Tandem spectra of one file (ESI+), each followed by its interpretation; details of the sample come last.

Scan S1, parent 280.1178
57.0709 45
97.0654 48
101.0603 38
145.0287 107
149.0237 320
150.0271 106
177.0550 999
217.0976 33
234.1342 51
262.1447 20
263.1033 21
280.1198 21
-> Composition C14H18NO5+; not identified further. RT 618 s.
Assigned peaks: m/z 57.0709 C4H9+ | m/z 97.0654 C6H9O+ | m/z 145.0287 C9H5O2+ | m/z 149.0237 C8H5O3+ | m/z 177.0550 C10H9O3+ | m/z 280.1198 precursor

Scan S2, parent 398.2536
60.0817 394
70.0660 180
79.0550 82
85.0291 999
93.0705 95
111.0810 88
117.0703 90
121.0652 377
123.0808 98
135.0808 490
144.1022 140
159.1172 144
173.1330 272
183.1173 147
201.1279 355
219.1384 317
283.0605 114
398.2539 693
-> Lipid: CAR 14:3;O2 (C21H35NO6, [M+H]+). RT 618 s.
Assigned peaks: m/z 60.0817 C3H10N+ | m/z 70.0660 C4H8N+ | m/z 79.0550 C6H7+ | m/z 85.0291 C4H5O2+ | m/z 93.0705 C7H9+ | m/z 111.0810 C7H11O+ | m/z 117.0703 C9H9+ | m/z 121.0652 C8H9O+ | m/z 123.0808 C8H11O+ | m/z 135.0808 C9H11O+ | m/z 144.1022 C7H14NO2+ | m/z 159.1172 C12H15+ | m/z 173.1330 C13H17+ | m/z 183.1173 C14H15+ | m/z 201.1279 C14H17O+ | m/z 219.1384 C14H19O2+ | m/z 398.2539 precursor

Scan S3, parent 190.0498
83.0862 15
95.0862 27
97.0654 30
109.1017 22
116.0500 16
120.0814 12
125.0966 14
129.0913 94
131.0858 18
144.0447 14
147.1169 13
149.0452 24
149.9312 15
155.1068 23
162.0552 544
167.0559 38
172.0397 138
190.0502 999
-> C10H8NO3+; most likely C10H7NO3 as [M+H]+. No structure assigned. RT 618 s.
Assigned peaks: m/z 162.0552 C9H8NO2+ (CO lost) | m/z 172.0397 C10H6NO2+ (H2O lost) | m/z 190.0502 precursor
Possible structures for C10H7NO3 [M+H]+ (probability): (4-oxo-1H-quinolin-2-yl) formate, O=COc1cc(=O)c2ccccc2[nH]1 13% | 8-hydroxy-2-quinolinecarboxylic acid, O=C(O)c1ccc2cccc(O)c2n1 10% | not listed 77%

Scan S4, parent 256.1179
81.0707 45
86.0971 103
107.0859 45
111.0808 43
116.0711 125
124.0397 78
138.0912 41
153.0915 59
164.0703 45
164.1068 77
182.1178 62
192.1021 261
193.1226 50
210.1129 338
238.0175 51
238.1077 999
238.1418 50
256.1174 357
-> C12H18NO5+; most likely C12H17NO5 as [M+H]+. No structure assigned. RT 619 s.
Assigned peaks: m/z 81.0707 C6H9+ | m/z 86.0971 C5H12N+ | m/z 107.0859 C8H11+ | m/z 111.0808 C7H11O+ | m/z 116.0711 C5H10NO2+ | m/z 124.0397 C6H6NO2+ | m/z 138.0912 C8H12NO+ | m/z 153.0915 C9H13O2+ | m/z 164.1068 C10H14NO+ (C2H4O4 lost) | m/z 182.1178 C10H16NO2+ (C2H2O3 lost) | m/z 192.1021 C11H14NO2+ (CH2O2 + H2O lost) | m/z 210.1129 C11H16NO3+ (CH2O2 lost) | m/z 238.1077 C12H16NO4+ (H2O lost) | m/z 256.1174 precursor

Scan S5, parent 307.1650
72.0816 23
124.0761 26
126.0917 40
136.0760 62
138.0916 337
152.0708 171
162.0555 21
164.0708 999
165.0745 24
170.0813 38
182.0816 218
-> Composition C16H23N2O4+; not identified further. RT 619 s.
Assigned peaks: m/z 136.0760 C8H10NO+ | m/z 138.0916 C8H12NO+ | m/z 152.0708 C8H10NO2+ | m/z 164.0708 C9H10NO2+ | m/z 182.0816 C9H12NO3+

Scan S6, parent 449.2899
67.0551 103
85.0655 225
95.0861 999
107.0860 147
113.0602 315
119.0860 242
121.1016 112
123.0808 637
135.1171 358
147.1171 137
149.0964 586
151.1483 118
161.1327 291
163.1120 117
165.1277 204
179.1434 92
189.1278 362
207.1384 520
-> Composition C26H41O6+; not identified further. RT 621 s.
Assigned peaks: m/z 67.0551 C5H7+ | m/z 85.0655 C5H9O+ | m/z 95.0861 C7H11+ | m/z 107.0860 C8H11+ | m/z 113.0602 C6H9O2+ | m/z 119.0860 C9H11+ | m/z 121.1016 C9H13+ | m/z 123.0808 C8H11O+ | m/z 135.1171 C10H15+ | m/z 147.1171 C11H15+ | m/z 149.0964 C10H13O+ | m/z 151.1483 C11H19+ | m/z 161.1327 C12H17+ | m/z 163.1120 C11H15O+ | m/z 165.1277 C11H17O+ | m/z 179.1434 C12H19O+ | m/z 189.1278 C13H17O+ | m/z 207.1384 C13H19O2+

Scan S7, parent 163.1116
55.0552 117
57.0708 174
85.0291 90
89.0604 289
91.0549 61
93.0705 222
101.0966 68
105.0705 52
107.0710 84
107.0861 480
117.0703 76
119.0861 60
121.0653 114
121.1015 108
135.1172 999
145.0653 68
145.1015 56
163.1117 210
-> Composition C11H15O+; not identified further. RT 621 s.
Assigned peaks: m/z 55.0552 C4H7+ | m/z 57.0708 C4H9+ | m/z 91.0549 C7H7+ (C4H8O lost) | m/z 93.0705 C7H9+ (C4H6O lost) | m/z 105.0705 C8H9+ (C3H6O lost) | m/z 107.0861 C8H11+ (C3H4O lost) | m/z 117.0703 C9H9+ (C2H6O lost) | m/z 119.0861 C9H11+ (C2H4O lost) | m/z 121.0653 C8H9O+ (C3H6 lost) | m/z 121.1015 C9H13+ (C2H2O lost) | m/z 135.1172 C10H15+ (CO lost) | m/z 145.1015 C11H13+ (H2O lost) | m/z 163.1117 precursor

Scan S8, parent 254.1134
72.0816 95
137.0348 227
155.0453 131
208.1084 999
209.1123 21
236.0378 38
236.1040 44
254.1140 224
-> C11H16N3O4+; most likely C11H15N3O4 as [M+H]+. No structure assigned. Class: Carboxylic acids and derivatives. RT 621 s.
Assigned peaks: m/z 72.0816 C4H10N+ | m/z 137.0348 C6H5N2O2+ | m/z 155.0453 C6H7N2O3+ (C5H9NO lost) | m/z 208.1084 C10H14N3O2+ (CH2O2 lost) | m/z 236.1040 C11H14N3O3+ (H2O lost) | m/z 254.1140 precursor

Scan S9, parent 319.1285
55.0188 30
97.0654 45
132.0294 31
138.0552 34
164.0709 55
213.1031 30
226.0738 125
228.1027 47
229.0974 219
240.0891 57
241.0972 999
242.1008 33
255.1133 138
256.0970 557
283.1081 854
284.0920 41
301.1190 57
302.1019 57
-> C16H19N2O5+; most likely C16H18N2O5 as [M+H]+. No structure assigned. RT 622 s.
Assigned peaks: m/z 97.0654 C6H9O+ | m/z 164.0709 C9H10NO2+ | m/z 226.0738 C13H10N2O2+• | m/z 228.1027 C14H14NO2+ (C2H5NO3 lost) | m/z 229.0974 C13H13N2O2+ (C3H6O3 lost) | m/z 241.0972 C14H13N2O2+ (C2H6O3 lost) | m/z 255.1133 C15H15N2O2+ (CH2O2 + H2O lost) | m/z 256.0970 C15H14NO3+ (CH5NO2 lost) | m/z 283.1081 C16H15N2O3+ (2 H2O lost) | m/z 284.0920 C16H14NO4+ (H2O + NH3 lost) | m/z 301.1190 C16H17N2O4+ (H2O lost)
Possible structures for C16H18N2O5 [M+H]+ (probability): C=CC1=C(C)C(=O)NC1(O)C=C1NC(=O)C(CCC(=O)O)=C1C 19% | C=CC1=C(C)C(=O)NC1=CC1(O)NC(=O)C(CCC(=O)O)=C1C 8% | C=CC1=C(C)C(O)(C=C2NC(=O)C(CCC(=O)O)=C2C)NC1=O 6% | not listed 67%

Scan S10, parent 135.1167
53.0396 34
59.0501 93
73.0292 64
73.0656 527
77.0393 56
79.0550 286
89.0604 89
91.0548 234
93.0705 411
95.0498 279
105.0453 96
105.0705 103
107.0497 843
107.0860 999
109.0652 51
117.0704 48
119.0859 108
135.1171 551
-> Composition C10H15+; not identified further. RT 622 s.
Assigned peaks: m/z 77.0393 C6H5+ (C4H10 lost) | m/z 79.0550 C6H7+ (C4H8 lost) | m/z 91.0548 C7H7+ (C3H8 lost) | m/z 93.0705 C7H9+ (C3H6 lost) | m/z 105.0705 C8H9+ (C2H6 lost) | m/z 107.0860 C8H11+ (C2H4 lost) | m/z 119.0859 C9H11+ (CH4 lost) | m/z 135.1171 precursor

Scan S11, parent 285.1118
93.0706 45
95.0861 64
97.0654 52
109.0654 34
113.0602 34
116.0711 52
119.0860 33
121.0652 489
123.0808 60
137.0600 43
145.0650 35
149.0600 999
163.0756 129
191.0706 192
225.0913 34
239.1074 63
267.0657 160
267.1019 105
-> Composition C17H17O4+; not identified further. RT 622 s.
Assigned peaks: m/z 93.0706 C7H9+ | m/z 95.0861 C7H11+ | m/z 97.0654 C6H9O+ | m/z 121.0652 C8H9O+ | m/z 123.0808 C8H11O+ | m/z 137.0600 C8H9O2+ | m/z 149.0600 C9H9O2+ | m/z 163.0756 C10H11O2+ | m/z 191.0706 C11H11O3+ (C6H6O lost) | m/z 239.1074 C16H15O2+ (CH2O2 lost) | m/z 267.1019 C17H15O3+ (H2O lost)

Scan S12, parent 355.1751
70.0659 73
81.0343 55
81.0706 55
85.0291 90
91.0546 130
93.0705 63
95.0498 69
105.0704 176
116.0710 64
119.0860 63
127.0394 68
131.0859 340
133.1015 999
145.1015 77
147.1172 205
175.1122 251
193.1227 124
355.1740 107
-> Composition C18H27O7+; not identified further. RT 622 s.
Assigned peaks: m/z 81.0343 C5H5O+ | m/z 81.0706 C6H9+ | m/z 85.0291 C4H5O2+ | m/z 91.0546 C7H7+ | m/z 93.0705 C7H9+ | m/z 95.0498 C6H7O+ | m/z 105.0704 C8H9+ | m/z 119.0860 C9H11+ | m/z 127.0394 C6H7O3+ | m/z 131.0859 C10H11+ | m/z 133.1015 C10H13+ | m/z 145.1015 C11H13+ | m/z 147.1172 C11H15+ | m/z 175.1122 C12H15O+ | m/z 193.1227 C12H17O2+ | m/z 355.1740 precursor

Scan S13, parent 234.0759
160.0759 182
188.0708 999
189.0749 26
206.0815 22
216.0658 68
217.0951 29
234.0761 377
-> C12H12NO4+; most likely C12H11NO4 as [M+H]+. No structure assigned. RT 623 s.
Assigned peaks: m/z 160.0759 C10H10NO+ (C2H2O3 lost) | m/z 188.0708 C11H10NO2+ (CH2O2 lost) | m/z 216.0658 C12H10NO3+ (H2O lost) | m/z 234.0761 precursor

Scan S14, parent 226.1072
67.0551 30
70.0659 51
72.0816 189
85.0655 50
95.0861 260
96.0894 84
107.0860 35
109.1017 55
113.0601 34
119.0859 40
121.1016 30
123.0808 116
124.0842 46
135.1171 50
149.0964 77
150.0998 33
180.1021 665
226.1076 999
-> Tentative composition C11H16NO4+. RT 623 s.
Assigned peaks: m/z 67.0551 C5H7+ | m/z 70.0659 C4H8N+ | m/z 72.0816 C4H10N+ | m/z 85.0655 C5H9O+ | m/z 95.0861 C7H11+ | m/z 107.0860 C8H11+ | m/z 109.1017 C8H13+ | m/z 113.0601 C6H9O2+ | m/z 119.0859 C9H11+ | m/z 121.1016 C9H13+ | m/z 123.0808 C8H11O+ | m/z 135.1171 C10H15+ (CHNO4 lost) | m/z 149.0964 C10H13O+ (CH3NO3 lost) | m/z 180.1021 C10H14NO2+ (CH2O2 lost) | m/z 226.1076 precursor

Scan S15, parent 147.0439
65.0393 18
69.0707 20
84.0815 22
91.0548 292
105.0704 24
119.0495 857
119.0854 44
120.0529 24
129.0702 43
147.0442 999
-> Composition C9H7O2+; not identified further. RT 625 s.
Assigned peaks: m/z 91.0548 C7H7+ (C2O2 lost) | m/z 119.0495 C8H7O+ (CO lost) | m/z 147.0442 precursor

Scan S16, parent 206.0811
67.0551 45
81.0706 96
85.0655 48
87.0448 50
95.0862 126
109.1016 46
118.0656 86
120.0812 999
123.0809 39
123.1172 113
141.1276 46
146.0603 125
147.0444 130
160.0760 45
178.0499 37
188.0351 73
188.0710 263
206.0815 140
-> Composition C11H12NO3+; not identified further. May be an in-source fragment. RT 625 s.
Assigned peaks: m/z 67.0551 C5H7+ | m/z 81.0706 C6H9+ | m/z 85.0655 C5H9O+ | m/z 87.0448 C4H7O2+ | m/z 118.0656 C8H8N+ (C3H4O3 lost) | m/z 120.0812 C8H10N+ (C3H2O3 lost) | m/z 146.0603 C9H8NO+ (C2H4O2 lost) | m/z 147.0444 C9H7O2+ (C2H5NO lost) | m/z 160.0760 C10H10NO+ (CH2O2 lost) | m/z 188.0710 C11H10NO2+ (H2O lost) | m/z 206.0815 precursor

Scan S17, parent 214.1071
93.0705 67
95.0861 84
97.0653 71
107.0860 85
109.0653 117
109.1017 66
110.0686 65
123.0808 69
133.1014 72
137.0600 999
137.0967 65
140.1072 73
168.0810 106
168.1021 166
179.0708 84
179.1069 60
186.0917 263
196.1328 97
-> C10H16NO4+; most likely C10H12O4 as [M+NH4]+. No structure assigned. RT 628 s.
Assigned peaks: m/z 93.0705 C7H9+ | m/z 95.0861 C7H11+ | m/z 97.0653 C6H9O+ | m/z 107.0860 C8H11+ | m/z 109.0653 C7H9O+ | m/z 109.1017 C8H13+ | m/z 123.0808 C8H11O+ (C2H5NO3 lost) | m/z 137.0600 C8H9O2+ (C2H7NO2 lost) | m/z 137.0967 C9H13O+ (CH3NO3 lost) | m/z 168.1021 C9H14NO2+ (CH2O2 lost) | m/z 179.0708 C10H11O3+ (H2O + NH3 lost)

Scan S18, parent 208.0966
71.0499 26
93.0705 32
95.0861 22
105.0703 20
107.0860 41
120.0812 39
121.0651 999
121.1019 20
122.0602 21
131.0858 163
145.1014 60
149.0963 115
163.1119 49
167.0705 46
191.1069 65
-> Composition C11H14NO3+; not identified further. RT 629 s.
Assigned peaks: m/z 107.0860 C8H11+ | m/z 121.0651 C8H9O+ (C3H5NO2 lost) | m/z 131.0858 C10H11+ (CH3NO3 lost) | m/z 149.0963 C10H13O+ (CHNO2 lost) | m/z 167.0705 C9H11O3+ (C2H3N lost)

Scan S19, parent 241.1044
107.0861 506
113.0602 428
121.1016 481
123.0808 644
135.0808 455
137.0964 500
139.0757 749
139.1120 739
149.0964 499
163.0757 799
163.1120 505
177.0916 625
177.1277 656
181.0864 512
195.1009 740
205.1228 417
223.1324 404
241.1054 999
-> Composition C10H18NaO5+; not identified further. This ion alone may not settle the call. RT 630 s.
Assigned peaks: m/z 107.0861 C8H11+ | m/z 113.0602 C6H9O2+ | m/z 121.1016 C9H13+ | m/z 123.0808 C8H11O+ | m/z 135.0808 C9H11O+ | m/z 137.0964 C9H13O+ | m/z 139.0757 C8H11O2+ | m/z 139.1120 C9H15O+ | m/z 149.0964 C10H13O+ (H5NaO4 lost) | m/z 163.0757 C10H11O2+ (H7NaO3 lost) | m/z 181.0864 C10H13O3+ (H5NaO2 lost) | m/z 195.1009 C9H16NaO3+ (CH2O2 lost) | m/z 241.1054 precursor

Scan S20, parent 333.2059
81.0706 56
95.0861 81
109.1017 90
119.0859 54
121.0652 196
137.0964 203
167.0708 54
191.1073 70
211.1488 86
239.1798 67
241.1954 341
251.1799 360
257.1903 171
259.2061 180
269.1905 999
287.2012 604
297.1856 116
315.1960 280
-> Level 3: related to the [M+H]+ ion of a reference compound, C=CC1(C)CC(O)C2(CCC3C(C)(C(=O)O)CCCC3(C)C2=O)C1, with -H2 (-2.0157 Da). 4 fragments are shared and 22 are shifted. Formula C20H28O4, [M+H]+. The scaffold is a hypothesis. RT 632 s.
Assigned peaks: m/z 109.1017 C8H13+ | m/z 119.0859 C9H11+ | m/z 121.0652 C8H9O+ | m/z 137.0964 C9H13O+ | m/z 191.1073 C12H15O2+ | m/z 211.1488 C16H19+ | m/z 241.1954 C18H25+ (C2H4O4 lost) | m/z 251.1799 C19H23+ (CH6O4 lost) | m/z 269.1905 C19H25O+ (CH2O2 + H2O lost) | m/z 287.2012 C19H27O2+ (CH2O2 lost) | m/z 297.1856 C20H25O2+ (2 H2O lost) | m/z 315.1960 C20H27O3+ (H2O lost)

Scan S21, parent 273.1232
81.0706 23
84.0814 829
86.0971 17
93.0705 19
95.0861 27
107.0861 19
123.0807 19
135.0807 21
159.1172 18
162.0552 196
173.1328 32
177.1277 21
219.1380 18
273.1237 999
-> C15H17N2O3+; most likely C15H16N2O3 as [M+H]+. No structure assigned. RT 633 s.
Assigned peaks: m/z 84.0814 C5H10N+ | m/z 162.0552 C9H8NO2+ | m/z 273.1237 precursor

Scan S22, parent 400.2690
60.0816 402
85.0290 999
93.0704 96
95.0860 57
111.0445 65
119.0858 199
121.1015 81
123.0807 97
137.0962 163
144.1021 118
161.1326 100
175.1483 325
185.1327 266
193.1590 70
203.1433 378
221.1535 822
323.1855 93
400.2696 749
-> CAR 14:2;O2, C21H37NO6, [M+H]+; acylcarnitine by its class-specific fragments. The places of the oxygens and of any double bond are not determined. RT 633 s.
Assigned peaks: m/z 60.0816 C3H10N+ | m/z 85.0290 C4H5O2+ | m/z 93.0704 C7H9+ | m/z 95.0860 C7H11+ | m/z 111.0445 C6H7O2+ | m/z 119.0858 C9H11+ | m/z 121.1015 C9H13+ | m/z 123.0807 C8H11O+ | m/z 137.0962 C9H13O+ | m/z 144.1021 C7H14NO2+ | m/z 161.1326 C12H17+ | m/z 175.1483 C13H19+ | m/z 185.1327 C14H17+ | m/z 193.1590 C13H21O+ | m/z 203.1433 C14H19O+ | m/z 221.1535 C14H21O2+ | m/z 323.1855 C18H27O5+ (C3H11NO lost) | m/z 400.2696 precursor

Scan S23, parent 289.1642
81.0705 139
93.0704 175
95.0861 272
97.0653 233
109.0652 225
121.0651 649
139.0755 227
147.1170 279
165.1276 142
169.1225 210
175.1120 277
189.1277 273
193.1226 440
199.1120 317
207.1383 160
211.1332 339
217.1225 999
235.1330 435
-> C14H25O6+; most likely C14H24O6 as [M+H]+. No structure assigned. RT 636 s.
Assigned peaks: m/z 81.0705 C6H9+ | m/z 93.0704 C7H9+ | m/z 95.0861 C7H11+ | m/z 97.0653 C6H9O+ | m/z 109.0652 C7H9O+ | m/z 121.0651 C8H9O+ | m/z 139.0755 C8H11O2+ | m/z 147.1170 C11H15+ | m/z 165.1276 C11H17O+ | m/z 169.1225 C10H17O2+ | m/z 175.1120 C12H15O+ | m/z 189.1277 C13H17O+ | m/z 193.1226 C12H17O2+ (C2H8O4 lost) | m/z 199.1120 C14H15O+ (H10O5 lost) | m/z 207.1383 C13H19O2+ (CH6O4 lost) | m/z 211.1332 C12H19O3+ (C2H6O3 lost) | m/z 217.1225 C14H17O2+ (H8O4 lost) | m/z 235.1330 C14H19O3+ (3 H2O lost)
Possible structures for C14H24O6 [M+H]+ (probability): 3,10-dihydroxy-4,9-dimethyldodec-6-enedioic acid, CC(CC=CCC(C)C(O)CC(=O)O)C(O)CC(=O)O 30% | not listed 70%

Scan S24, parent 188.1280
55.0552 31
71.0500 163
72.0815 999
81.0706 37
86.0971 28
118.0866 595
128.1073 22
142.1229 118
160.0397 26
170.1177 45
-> C9H18NO3+; most likely C9H17NO3 as [M+H]+. No structure assigned. Class: Carboxylic acids and derivatives. RT 636 s.
Assigned peaks: m/z 71.0500 C4H7O+ | m/z 72.0815 C4H10N+ | m/z 118.0866 C5H12NO2+ (C4H6O lost) | m/z 142.1229 C8H16NO+ (CH2O2 lost) | m/z 170.1177 C9H16NO2+ (H2O lost)
Possible structures for C9H17NO3 [M+H]+ (probability): 2-(butanoylamino)pentanoic acid, CCCC(=O)NC(CCC)C(=O)O 6% | 3-methyl-2-(2-methylpropanoylamino)butanoic acid, CC(C)C(=O)NC(C(=O)O)C(C)C 6% | Val-C4:0, CCCC(=O)NC(C(=O)O)C(C)C (in silico) 4% | not listed 84%

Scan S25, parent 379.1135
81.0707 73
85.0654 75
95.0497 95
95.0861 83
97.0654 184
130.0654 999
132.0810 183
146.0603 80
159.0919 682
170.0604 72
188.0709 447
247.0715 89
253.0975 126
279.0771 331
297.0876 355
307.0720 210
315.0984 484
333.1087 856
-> C17H19N2O8+; most likely C17H18N2O8 as [M+H]+. No structure assigned. Class: Carboxylic acids and derivatives. RT 637 s.
Assigned peaks: m/z 81.0707 C6H9+ | m/z 85.0654 C5H9O+ | m/z 95.0497 C6H7O+ | m/z 95.0861 C7H11+ | m/z 97.0654 C6H9O+ | m/z 130.0654 C9H8N+ | m/z 132.0810 C9H10N+ | m/z 146.0603 C9H8NO+ | m/z 159.0919 C10H11N2+ | m/z 170.0604 C11H8NO+ | m/z 188.0709 C11H10NO2+ | m/z 247.0715 C12H11N2O4+ | m/z 253.0975 C15H13N2O2+ | m/z 279.0771 C16H11N2O3+ | m/z 297.0876 C16H13N2O4+ (CH6O4 lost) | m/z 307.0720 C17H11N2O4+ (H8O4 lost) | m/z 315.0984 C16H15N2O5+ (CH2O2 + H2O lost) | m/z 333.1087 C16H17N2O6+ (CH2O2 lost)
Possible structures for C17H18N2O8 [M+H]+ (probability): NC(Cc1c[nH]c2ccccc12)C(=O)OC(=O)CC(O)(CC(=O)O)C(=O)O 7% | O=C(O)CC(O)(CC(=O)O)C(=O)NC(Cc1c[nH]c2ccccc12)C(=O)O (in silico) 6% | O=C(O)CC(O)(CC(=O)NC(Cc1c[nH]c2ccccc12)C(=O)O)C(=O)O (in silico) 4% | not listed 83%

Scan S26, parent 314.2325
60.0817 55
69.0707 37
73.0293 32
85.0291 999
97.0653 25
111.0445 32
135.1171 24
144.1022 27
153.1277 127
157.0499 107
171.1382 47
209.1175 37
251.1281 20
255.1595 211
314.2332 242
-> CAR 10:1, C17H31NO4, [M+H]+; acylcarnitine by its class-specific fragments. The chain is known only by its carbons and double bonds. RT 638 s.
Assigned peaks: m/z 60.0817 C3H10N+ | m/z 85.0291 C4H5O2+ | m/z 153.1277 C10H17O+ | m/z 157.0499 C7H9O4+ | m/z 171.1382 C10H19O2+ | m/z 255.1595 C14H23O4+ (C3H9N lost) | m/z 314.2332 precursor

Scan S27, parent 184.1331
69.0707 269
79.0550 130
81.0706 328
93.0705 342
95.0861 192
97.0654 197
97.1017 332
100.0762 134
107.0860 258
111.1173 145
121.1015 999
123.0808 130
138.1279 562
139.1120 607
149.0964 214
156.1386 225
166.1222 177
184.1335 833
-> Composition C10H18NO2+; not identified further. RT 639 s.
Assigned peaks: m/z 69.0707 C5H9+ | m/z 79.0550 C6H7+ | m/z 81.0706 C6H9+ | m/z 93.0705 C7H9+ (C3H9NO2 lost) | m/z 95.0861 C7H11+ (C3H7NO2 lost) | m/z 97.0654 C6H9O+ (C4H9NO lost) | m/z 97.1017 C7H13+ (C3H5NO2 lost) | m/z 100.0762 C5H10NO+ (C5H8O lost) | m/z 107.0860 C8H11+ (C2H7NO2 lost) | m/z 111.1173 C8H15+ (C2H3NO2 lost) | m/z 121.1015 C9H13+ (CH5NO2 lost) | m/z 123.0808 C8H11O+ (C2H7NO lost) | m/z 138.1279 C9H16N+ (CH2O2 lost) | m/z 139.1120 C9H15O+ (CH3NO lost) | m/z 149.0964 C10H13O+ (H2O + NH3 lost) | m/z 156.1386 C9H18NO+ (CO lost) | m/z 184.1335 precursor

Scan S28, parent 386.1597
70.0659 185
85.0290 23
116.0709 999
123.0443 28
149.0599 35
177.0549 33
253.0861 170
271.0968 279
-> Tentative composition C21H24NO6+. RT 639 s.
Assigned peaks: m/z 70.0659 C4H8N+ | m/z 116.0709 C5H10NO2+ | m/z 253.0861 C16H13O3+ | m/z 271.0968 C16H15O4+

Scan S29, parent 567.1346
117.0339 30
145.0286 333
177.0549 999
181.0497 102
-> Tentative composition C25H27O15+. RT 639 s.
Assigned peaks: m/z 145.0286 C9H5O2+ | m/z 177.0549 C10H9O3+ | m/z 181.0497 C9H9O4+
Possible structures for C25H26O15 [M+H]+ (probability): COc1cc(C=CC(=O)OC(C(=O)O)C(O)C(O)C(OC(=O)c2cc(OC)c(O)c(OC)c2)C(=O)O)ccc1O (in silico) 13% | not listed 87%

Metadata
Source: Mus musculus
Acquired on: Q-Exactive
Preparation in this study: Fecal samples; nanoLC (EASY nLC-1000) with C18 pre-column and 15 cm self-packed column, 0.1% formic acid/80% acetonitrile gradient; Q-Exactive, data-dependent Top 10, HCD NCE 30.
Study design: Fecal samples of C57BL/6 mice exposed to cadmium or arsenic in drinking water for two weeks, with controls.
Medium: drinking water
Material: feces
Time: 2 weeks exposure
Method: nanoLC Q-Exactive positive DDA
Strain: C57BL/6
Data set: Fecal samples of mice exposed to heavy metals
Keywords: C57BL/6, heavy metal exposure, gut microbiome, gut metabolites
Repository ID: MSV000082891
